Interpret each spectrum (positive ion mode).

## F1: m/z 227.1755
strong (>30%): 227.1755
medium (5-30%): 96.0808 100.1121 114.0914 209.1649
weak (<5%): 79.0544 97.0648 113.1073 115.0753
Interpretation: Composition C12H23N2O2+; not identified further. Confidence 0.99. It comes off at 2.5 min.
Peak assignments: 79.0544 C6H7+ | 96.0808 C6H10N+ | 100.1121 C6H14N+ | 113.1073 C6H13N2+ | 114.0914 C6H12NO+ | 115.0753 C6H11O2+ | 209.1649 C12H21N2O+ (loss of H2O) | 227.1755 precursor

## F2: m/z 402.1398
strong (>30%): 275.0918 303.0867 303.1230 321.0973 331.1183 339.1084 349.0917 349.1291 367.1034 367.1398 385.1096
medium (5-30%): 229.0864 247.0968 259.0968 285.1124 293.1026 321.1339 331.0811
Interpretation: Likely formula C17H20O10 ([M+NH4]+, ion C17H24NO10+). Confidence 0.95. It comes off at 2.5 min.
Peak assignments: 229.0864 C14H13O3+ | 247.0968 C14H15O4+ | 259.0968 C15H15O4+ | 275.0918 C15H15O5+ | 293.1026 C15H17O6+ | 303.0867 C16H15O6+ (loss of CH9NO4) | 321.0973 C16H17O7+ (loss of CH7NO3) | 331.0811 C17H15O7+ (loss of H9NO3) | 339.1084 C16H19O8+ (loss of CH5NO2) | 349.0917 C17H17O8+ (loss of 2 H2O + NH3) | 367.1034 C17H19O9+ (loss of H2O + NH3)

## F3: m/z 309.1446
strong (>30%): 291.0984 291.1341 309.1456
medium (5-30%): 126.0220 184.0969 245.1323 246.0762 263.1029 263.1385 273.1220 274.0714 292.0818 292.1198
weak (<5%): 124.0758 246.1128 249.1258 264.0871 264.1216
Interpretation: Composition C15H21N2O5+; not identified further. Confidence 0.99. It comes off at 2.3 min.
Peak assignments: 124.0758 C7H10NO+ | 184.0969 C9H14NO3+ | 246.0762 C13H12NO4+ (loss of C2H9NO) | 246.1128 C14H16NO3+ (loss of CH5NO2) | 263.1029 C13H15N2O4+ (loss of C2H6O) | 263.1385 C14H19N2O3+ (loss of CH2O2) | 264.0871 C13H14NO5+ (loss of C2H7N) | 291.1341 C15H19N2O4+ (loss of H2O) | 309.1456 precursor

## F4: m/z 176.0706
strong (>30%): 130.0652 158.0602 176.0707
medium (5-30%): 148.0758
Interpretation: Likely formula C10H9NO2 ([M+H]+, ion C10H10NO2+). Confidence 0.95. It comes off at 2.4 min.
Peak assignments: 130.0652 C9H8N+ (loss of CH2O2) | 148.0758 C9H10NO+ (loss of CO) | 158.0602 C10H8NO+ (loss of H2O) | 176.0707 precursor

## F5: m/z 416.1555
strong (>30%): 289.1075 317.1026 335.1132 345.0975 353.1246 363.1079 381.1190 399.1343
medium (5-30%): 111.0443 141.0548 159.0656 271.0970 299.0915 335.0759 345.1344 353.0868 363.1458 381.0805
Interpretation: Likely formula C18H22O10 ([M+NH4]+, ion C18H26NO10+). Confidence 0.96. It comes off at 2.4 min.
Peak assignments: 111.0443 C6H7O2+ | 141.0548 C7H9O3+ | 159.0656 C7H11O4+ | 271.0970 C16H15O4+ | 289.1075 C16H17O5+ | 299.0915 C17H15O5+ | 317.1026 C17H17O6+ (loss of CH9NO4) | 335.0759 C16H15O8+ (loss of C2H11NO2) | 335.1132 C17H19O7+ (loss of CH7NO3) | 345.0975 C18H17O7+ (loss of H9NO3) | 353.0868 C16H17O9+ (loss of C2H9NO) | 353.1246 C17H21O8+ (loss of CH5NO2) | 363.1079 C18H19O8+ (loss of 2 H2O + NH3) | 381.1190 C18H21O9+ (loss of H2O + NH3)

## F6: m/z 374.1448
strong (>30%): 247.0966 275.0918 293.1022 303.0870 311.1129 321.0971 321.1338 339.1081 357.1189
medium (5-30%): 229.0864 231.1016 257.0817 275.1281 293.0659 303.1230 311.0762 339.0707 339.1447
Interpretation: Likely formula C16H20O9 ([M+NH4]+, ion C16H24NO9+). Confidence 0.98. It comes off at 2.4 min.
Peak assignments: 229.0864 C14H13O3+ | 231.1016 C14H15O3+ | 247.0966 C14H15O4+ | 257.0817 C15H13O4+ | 275.0918 C15H15O5+ (loss of CH9NO4) | 293.0659 C14H13O7+ (loss of C2H11NO2) | 293.1022 C15H17O6+ (loss of CH7NO3) | 303.0870 C16H15O6+ (loss of H9NO3) | 311.0762 C14H15O8+ (loss of C2H9NO) | 311.1129 C15H19O7+ (loss of CH5NO2) | 321.0971 C16H17O7+ (loss of 2 H2O + NH3) | 339.1081 C16H19O8+ (loss of H2O + NH3) | 357.1189 C16H21O9+ (loss of NH3)

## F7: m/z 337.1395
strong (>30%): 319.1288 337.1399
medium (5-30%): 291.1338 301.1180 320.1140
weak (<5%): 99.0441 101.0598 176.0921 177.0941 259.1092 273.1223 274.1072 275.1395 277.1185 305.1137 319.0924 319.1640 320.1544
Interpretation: Likely formula C16H20N2O6 ([M+H]+, ion C16H21N2O6+). Confidence 0.77. It comes off at 2.3 min.
Peak assignments: 99.0441 C5H7O2+ | 101.0598 C5H9O2+ | 176.0921 C7H14NO4+ | 274.1072 C15H16NO4+ (loss of CH5NO2) | 275.1395 C15H19N2O3+ (loss of CH2O3) | 277.1185 C14H17N2O4+ (loss of C2H4O2) | 291.1338 C15H19N2O4+ (loss of CH2O2) | 301.1180 C16H17N2O4+ (loss of 2 H2O) | 305.1137 C15H17N2O5+ (loss of CH4O) | 319.1288 C16H19N2O5+ (loss of H2O) | 320.1140 C16H18NO6+ (loss of NH3) | 337.1399 precursor

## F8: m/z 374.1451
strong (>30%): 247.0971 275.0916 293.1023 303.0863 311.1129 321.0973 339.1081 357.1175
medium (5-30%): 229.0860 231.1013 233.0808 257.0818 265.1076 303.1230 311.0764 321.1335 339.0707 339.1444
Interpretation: Likely formula C16H20O9 ([M+NH4]+, ion C16H24NO9+). Confidence 0.98. It comes off at 2.3 min.
Peak assignments: 229.0860 C14H13O3+ | 231.1013 C14H15O3+ | 233.0808 C13H13O4+ | 247.0971 C14H15O4+ | 257.0818 C15H13O4+ | 265.1076 C14H17O5+ | 275.0916 C15H15O5+ (loss of CH9NO4) | 293.1023 C15H17O6+ (loss of CH7NO3) | 303.0863 C16H15O6+ (loss of H9NO3) | 311.0764 C14H15O8+ (loss of C2H9NO) | 311.1129 C15H19O7+ (loss of CH5NO2) | 321.0973 C16H17O7+ (loss of 2 H2O + NH3) | 339.1081 C16H19O8+ (loss of H2O + NH3) | 357.1175 C16H21O9+ (loss of NH3)

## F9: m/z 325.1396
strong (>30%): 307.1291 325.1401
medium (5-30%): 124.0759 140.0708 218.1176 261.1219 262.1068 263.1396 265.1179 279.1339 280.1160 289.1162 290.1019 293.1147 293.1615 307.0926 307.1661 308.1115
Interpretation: Composition C15H21N2O6+; not identified further. Confidence 0.99. It comes off at 2.5 min.
Peak assignments: 124.0759 C7H10NO+ | 140.0708 C7H10NO2+ | 218.1176 C13H16NO2+ | 262.1068 C14H16NO4+ (loss of CH5NO2) | 263.1396 C14H19N2O3+ (loss of CH2O3) | 265.1179 C13H17N2O4+ (loss of C2H4O2) | 279.1339 C14H19N2O4+ (loss of CH2O2) | 290.1019 C15H16NO5+ (loss of H2O + NH3) | 293.1147 C14H17N2O5+ (loss of CH4O) | 307.1291 C15H19N2O5+ (loss of H2O) | 325.1401 precursor

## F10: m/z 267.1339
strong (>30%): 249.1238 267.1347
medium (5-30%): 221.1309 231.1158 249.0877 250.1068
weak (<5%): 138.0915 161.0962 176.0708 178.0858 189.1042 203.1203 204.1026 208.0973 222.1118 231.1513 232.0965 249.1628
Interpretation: Composition C13H19N2O4+; not identified further. Confidence 0.95. It comes off at 2.3 min.
Peak assignments: 138.0915 C8H12NO+ | 161.0962 C11H13O+ | 176.0708 C10H10NO2+ (loss of C3H9NO2) | 178.0858 C10H12NO2+ (loss of C3H7NO2) | 204.1026 C12H14NO2+ (loss of CH5NO2) | 208.0973 C11H14NO3+ (loss of C2H5NO) | 222.1118 C12H16NO3+ (loss of CH3NO) | 232.0965 C13H14NO3+ (loss of H2O + NH3) | 249.1238 C13H17N2O3+ (loss of H2O) | 250.1068 C13H16NO4+ (loss of NH3) | 267.1347 precursor

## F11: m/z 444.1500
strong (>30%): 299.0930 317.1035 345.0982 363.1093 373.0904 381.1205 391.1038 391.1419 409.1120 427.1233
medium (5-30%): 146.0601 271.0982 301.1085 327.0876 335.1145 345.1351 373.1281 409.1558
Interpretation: Composition C19H26NO11+; not identified further. Confidence 1.00. It comes off at 2.4 min.
Peak assignments: 301.1085 C17H17O5+ | 317.1035 C17H17O6+ | 327.0876 C18H15O6+ | 345.0982 C18H17O7+ (loss of CH9NO4) | 363.1093 C18H19O8+ (loss of CH7NO3) | 391.1038 C19H19O9+ (loss of 2 H2O + NH3) | 409.1120 C19H21O10+ (loss of H2O + NH3) | 427.1233 C19H23O11+ (loss of NH3)

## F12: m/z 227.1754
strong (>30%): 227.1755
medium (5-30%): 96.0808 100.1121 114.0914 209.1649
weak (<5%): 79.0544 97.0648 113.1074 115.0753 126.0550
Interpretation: Composition C12H23N2O2+; not identified further. Confidence 0.99. It comes off at 2.4 min.
Peak assignments: 79.0544 C6H7+ | 96.0808 C6H10N+ | 100.1121 C6H14N+ | 113.1074 C6H13N2+ | 114.0914 C6H12NO+ | 209.1649 C12H21N2O+ (loss of H2O) | 227.1755 precursor

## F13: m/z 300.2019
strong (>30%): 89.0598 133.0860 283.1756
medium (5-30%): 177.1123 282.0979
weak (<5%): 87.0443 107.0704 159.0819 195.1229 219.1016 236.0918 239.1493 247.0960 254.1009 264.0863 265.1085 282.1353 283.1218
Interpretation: C12H26O7, seen as [M+NH4]+; assigned to Hexaethylene glycol, OCCOCCOCCOCCOCCOCCO. Likely class: Organooxygen compounds. Confidence 0.94. It comes off at 2.5 min.
Peak assignments: 89.0598 C4H9O2+ (piece *CCOCCO) | 133.0860 C6H13O3+ (piece *CCOCCOCCO) | 195.1229 C8H19O5+ (piece *OCCOCCOCCOCCO) | 283.1756 C12H27O7+ (loss of NH3)
Candidates for C12H26O7 [M+NH4]+, with the chance of each: Hexaethylene glycol, OCCOCCOCCOCCOCCOCCO 94% | none of these 6%

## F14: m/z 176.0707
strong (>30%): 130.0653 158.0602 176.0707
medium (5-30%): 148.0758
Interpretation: Likely formula C10H9NO2 ([M+H]+, ion C10H10NO2+). Confidence 0.95. It comes off at 2.5 min.
Peak assignments: 130.0653 C9H8N+ (loss of CH2O2) | 148.0758 C9H10NO+ (loss of CO) | 158.0602 C10H8NO+ (loss of H2O) | 176.0707 precursor

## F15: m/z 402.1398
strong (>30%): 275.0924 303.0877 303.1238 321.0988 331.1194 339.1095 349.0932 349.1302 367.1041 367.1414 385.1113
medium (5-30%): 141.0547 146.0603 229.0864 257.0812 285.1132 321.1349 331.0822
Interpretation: Composition C17H24NO10+; not identified further. Confidence 0.99. It comes off at 2.3 min.
Peak assignments: 141.0547 C7H9O3+ | 229.0864 C14H13O3+ | 257.0812 C15H13O4+ | 275.0924 C15H15O5+ | 303.0877 C16H15O6+ (loss of CH9NO4) | 331.0822 C17H15O7+ (loss of H9NO3) | 349.0932 C17H17O8+ (loss of 2 H2O + NH3) | 367.1041 C17H19O9+ (loss of H2O + NH3)

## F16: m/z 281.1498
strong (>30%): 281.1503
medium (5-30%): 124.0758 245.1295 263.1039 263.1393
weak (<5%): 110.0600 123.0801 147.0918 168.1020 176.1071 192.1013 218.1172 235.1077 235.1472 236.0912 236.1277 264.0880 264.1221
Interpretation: Composition C14H21N2O4+; not identified further. Confidence 0.91. It comes off at 2.5 min.
Peak assignments: 110.0600 C6H8NO+ | 123.0801 C8H11O+ | 124.0758 C7H10NO+ | 147.0918 C9H11N2+ | 168.1020 C9H14NO2+ | 176.1071 C11H14NO+ | 192.1013 C11H14NO2+ (loss of C3H7NO2) | 218.1172 C13H16NO2+ (loss of CH5NO2) | 235.1077 C12H15N2O3+ (loss of C2H6O) | 236.0912 C12H14NO4+ (loss of C2H7N) | 236.1277 C13H18NO3+ (loss of CH3NO) | 245.1295 C14H17N2O2+ (loss of 2 H2O) | 263.1393 C14H19N2O3+ (loss of H2O) | 281.1503 precursor

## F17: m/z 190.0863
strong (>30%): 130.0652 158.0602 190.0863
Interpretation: Likely formula C11H11NO2 ([M+H]+, ion C11H12NO2+). Confidence 0.91. It comes off at 2.3 min.
Peak assignments: 130.0652 C9H8N+ (loss of C2H4O2) | 158.0602 C10H8NO+ (loss of CH4O) | 190.0863 precursor

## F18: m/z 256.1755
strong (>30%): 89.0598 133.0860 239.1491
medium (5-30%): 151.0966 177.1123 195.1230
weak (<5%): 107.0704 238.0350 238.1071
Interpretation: C10H22O6, seen as [M+NH4]+; assigned to pentaethylene glycol, OCCOCCOCCOCCOCCO. Likely class: Organooxygen compounds. Confidence 0.91. It comes off at 2.3 min.
Peak assignments: 89.0598 C4H9O2+ (piece *CCOCCO) | 133.0860 C6H13O3+ (piece *CCOCCOCCO) | 151.0966 C6H15O4+ (piece *OCCOCCOCCO) | 177.1123 C8H17O4+ (piece *CCOCCOCCOCCO) | 195.1230 C8H19O5+ (piece *OCCOCCOCCOCCO) | 239.1491 C10H23O6+ (loss of NH3)
Candidates for C10H22O6 [M+NH4]+, with the chance of each: pentaethylene glycol, OCCOCCOCCOCCOCCO 91% | none of these 9%

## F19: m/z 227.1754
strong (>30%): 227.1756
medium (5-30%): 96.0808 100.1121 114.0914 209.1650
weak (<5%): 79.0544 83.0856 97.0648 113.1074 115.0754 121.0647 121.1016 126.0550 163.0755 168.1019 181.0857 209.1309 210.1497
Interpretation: Composition C12H23N2O2+; not identified further. Confidence 0.99. It comes off at 2.3 min.
Peak assignments: 79.0544 C6H7+ | 96.0808 C6H10N+ | 100.1121 C6H14N+ | 113.1074 C6H13N2+ | 114.0914 C6H12NO+ | 126.0550 C6H8NO2+ | 209.1650 C12H21N2O+ (loss of H2O) | 227.1756 precursor

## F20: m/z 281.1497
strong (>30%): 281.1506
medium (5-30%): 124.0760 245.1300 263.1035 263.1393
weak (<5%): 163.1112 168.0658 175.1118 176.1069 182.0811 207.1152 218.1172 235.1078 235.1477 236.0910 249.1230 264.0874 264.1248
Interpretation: Composition C14H21N2O4+; not identified further. Confidence 0.95. It comes off at 2.2 min.
Peak assignments: 124.0760 C7H10NO+ | 163.1112 C11H15O+ | 168.0658 C8H10NO3+ | 175.1118 C12H15O+ | 176.1069 C11H14NO+ | 182.0811 C9H12NO3+ (loss of C5H9NO) | 218.1172 C13H16NO2+ (loss of CH5NO2) | 235.1078 C12H15N2O3+ (loss of C2H6O) | 236.0910 C12H14NO4+ (loss of C2H7N) | 249.1230 C13H17N2O3+ (loss of CH4O) | 263.1393 C14H19N2O3+ (loss of H2O) | 281.1506 precursor

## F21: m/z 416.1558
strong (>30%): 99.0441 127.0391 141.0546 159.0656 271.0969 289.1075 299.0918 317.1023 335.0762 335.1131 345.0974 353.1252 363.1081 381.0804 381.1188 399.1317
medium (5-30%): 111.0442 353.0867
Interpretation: Likely formula C18H22O10 ([M+NH4]+, ion C18H26NO10+). Confidence 0.95. It comes off at 2.3 min.
Peak assignments: 99.0441 C5H7O2+ | 111.0442 C6H7O2+ | 127.0391 C6H7O3+ | 141.0546 C7H9O3+ | 159.0656 C7H11O4+ | 271.0969 C16H15O4+ | 289.1075 C16H17O5+ | 299.0918 C17H15O5+ | 317.1023 C17H17O6+ (loss of CH9NO4) | 335.0762 C16H15O8+ (loss of C2H11NO2) | 335.1131 C17H19O7+ (loss of CH7NO3) | 345.0974 C18H17O7+ (loss of H9NO3) | 353.0867 C16H17O9+ (loss of C2H9NO) | 363.1081 C18H19O8+ (loss of 2 H2O + NH3) | 381.1188 C18H21O9+ (loss of H2O + NH3)

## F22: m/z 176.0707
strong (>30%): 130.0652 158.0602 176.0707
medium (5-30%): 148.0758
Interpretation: Likely formula C10H9NO2 ([M+H]+, ion C10H10NO2+). Confidence 0.95. It comes off at 2.3 min.
Peak assignments: 130.0652 C9H8N+ (loss of CH2O2) | 148.0758 C9H10NO+ (loss of CO) | 158.0602 C10H8NO+ (loss of H2O) | 176.0707 precursor

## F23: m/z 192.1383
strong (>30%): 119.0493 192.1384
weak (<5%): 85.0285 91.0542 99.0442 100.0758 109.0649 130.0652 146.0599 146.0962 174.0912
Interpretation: Composition C12H18NO+; not identified further. Likely class: Benzene and substituted derivatives. Confidence 1.00. It comes off at 2.3 min.
Peak assignments: 100.0758 C5H10NO+ (loss of C7H8) | 119.0493 C8H7O+ (loss of C4H11N) | 192.1384 precursor

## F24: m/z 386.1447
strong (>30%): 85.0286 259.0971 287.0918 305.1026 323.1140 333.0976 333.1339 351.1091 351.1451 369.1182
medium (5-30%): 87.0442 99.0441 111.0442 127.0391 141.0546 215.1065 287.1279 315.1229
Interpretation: Composition C17H24NO9+; not identified further. Confidence 1.00. It comes off at 2.5 min.
Peak assignments: 85.0286 C4H5O2+ | 87.0442 C4H7O2+ | 99.0441 C5H7O2+ | 111.0442 C6H7O2+ | 127.0391 C6H7O3+ | 141.0546 C7H9O3+ | 215.1065 C14H15O2+ | 259.0971 C15H15O4+ | 287.0918 C16H15O5+ (loss of CH9NO4) | 305.1026 C16H17O6+ (loss of CH7NO3) | 323.1140 C16H19O7+ (loss of CH5NO2) | 333.0976 C17H17O7+ (loss of 2 H2O + NH3) | 351.1091 C17H19O8+ (loss of H2O + NH3) | 369.1182 C17H21O9+ (loss of NH3)

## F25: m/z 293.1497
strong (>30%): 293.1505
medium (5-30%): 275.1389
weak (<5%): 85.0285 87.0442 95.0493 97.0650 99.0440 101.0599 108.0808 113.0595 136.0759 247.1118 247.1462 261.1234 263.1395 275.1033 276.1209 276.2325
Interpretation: Composition C15H21N2O4+; not identified further. Confidence 0.91. It comes off at 2.5 min.
Peak assignments: 85.0285 C4H5O2+ | 87.0442 C4H7O2+ | 95.0493 C6H7O+ | 97.0650 C6H9O+ | 99.0440 C5H7O2+ | 101.0599 C5H9O2+ | 108.0808 C7H10N+ | 113.0595 C6H9O2+ | 136.0759 C8H10NO+ | 261.1234 C14H17N2O3+ (loss of CH4O) | 263.1395 C14H19N2O3+ (loss of CH2O) | 275.1389 C15H19N2O3+ (loss of H2O) | 293.1505 precursor

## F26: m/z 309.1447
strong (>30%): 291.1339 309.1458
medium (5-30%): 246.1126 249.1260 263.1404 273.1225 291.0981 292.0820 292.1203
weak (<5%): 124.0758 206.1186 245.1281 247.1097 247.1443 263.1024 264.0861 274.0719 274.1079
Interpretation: Composition C15H21N2O5+; not identified further. Confidence 0.99. It comes off at 2.2 min.
Peak assignments: 124.0758 C7H10NO+ | 206.1186 C12H16NO2+ | 245.1281 C14H17N2O2+ (loss of CH2O2 + H2O) | 246.1126 C14H16NO3+ (loss of CH5NO2) | 247.1443 C14H19N2O2+ (loss of CH2O3) | 263.1024 C13H15N2O4+ (loss of C2H6O) | 264.0861 C13H14NO5+ (loss of C2H7N) | 273.1225 C15H17N2O3+ (loss of 2 H2O) | 274.1079 C15H16NO4+ (loss of H2O + NH3) | 291.1339 C15H19N2O4+ (loss of H2O) | 309.1458 precursor

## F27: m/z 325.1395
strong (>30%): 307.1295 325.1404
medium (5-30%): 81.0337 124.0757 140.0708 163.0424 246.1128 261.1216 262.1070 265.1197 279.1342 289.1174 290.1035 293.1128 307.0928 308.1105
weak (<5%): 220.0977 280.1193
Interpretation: Composition C15H21N2O6+; not identified further. Confidence 0.99. It comes off at 2.2 min.
Peak assignments: 81.0337 C5H5O+ | 124.0757 C7H10NO+ | 140.0708 C7H10NO2+ | 220.0977 C12H14NO3+ | 246.1128 C14H16NO3+ (loss of CH5NO3) | 262.1070 C14H16NO4+ (loss of CH5NO2) | 279.1342 C14H19N2O4+ (loss of CH2O2) | 280.1193 C14H18NO5+ (loss of CH3NO) | 289.1174 C15H17N2O4+ (loss of 2 H2O) | 290.1035 C15H16NO5+ (loss of H2O + NH3) | 293.1128 C14H17N2O5+ (loss of CH4O) | 307.1295 C15H19N2O5+ (loss of H2O) | 325.1404 precursor

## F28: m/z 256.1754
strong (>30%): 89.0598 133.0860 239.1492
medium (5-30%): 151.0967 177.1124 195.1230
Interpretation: C10H22O6, seen as [M+NH4]+; assigned to pentaethylene glycol, OCCOCCOCCOCCOCCO. Likely class: Organooxygen compounds. Confidence 0.91. It comes off at 2.4 min.
Peak assignments: 89.0598 C4H9O2+ (piece *CCOCCO) | 133.0860 C6H13O3+ (piece *CCOCCOCCO) | 151.0967 C6H15O4+ (piece *OCCOCCOCCO) | 177.1124 C8H17O4+ (piece *CCOCCOCCOCCO) | 195.1230 C8H19O5+ (piece *OCCOCCOCCOCCO) | 239.1492 C10H23O6+ (loss of NH3)
Candidates for C10H22O6 [M+NH4]+, with the chance of each: pentaethylene glycol, OCCOCCOCCOCCOCCO 91% | none of these 9%

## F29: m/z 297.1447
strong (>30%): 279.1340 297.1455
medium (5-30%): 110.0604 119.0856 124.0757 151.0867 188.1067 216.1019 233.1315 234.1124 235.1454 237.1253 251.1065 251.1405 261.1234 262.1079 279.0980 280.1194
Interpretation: Composition C14H21N2O5+; not identified further. Confidence 0.99. It comes off at 2.4 min.
Peak assignments: 110.0604 C6H8NO+ | 119.0856 C9H11+ | 124.0757 C7H10NO+ | 151.0867 C8H11N2O+ | 188.1067 C12H14NO+ | 216.1019 C13H14NO2+ (loss of CH7NO3) | 234.1124 C13H16NO3+ (loss of CH5NO2) | 261.1234 C14H17N2O3+ (loss of 2 H2O) | 262.1079 C14H16NO4+ (loss of H2O + NH3) | 279.1340 C14H19N2O4+ (loss of H2O) | 297.1455 precursor

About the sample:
Source given for the study: environmental samples
Acquired on: Q Exactive
Study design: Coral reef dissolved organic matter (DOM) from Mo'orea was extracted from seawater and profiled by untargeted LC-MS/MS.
Method: Q Exactive LC-MS/MS, PPL extract
Material: seawater DOM (PPL extract)
Setting: coral reef, Mo'orea
Dataset: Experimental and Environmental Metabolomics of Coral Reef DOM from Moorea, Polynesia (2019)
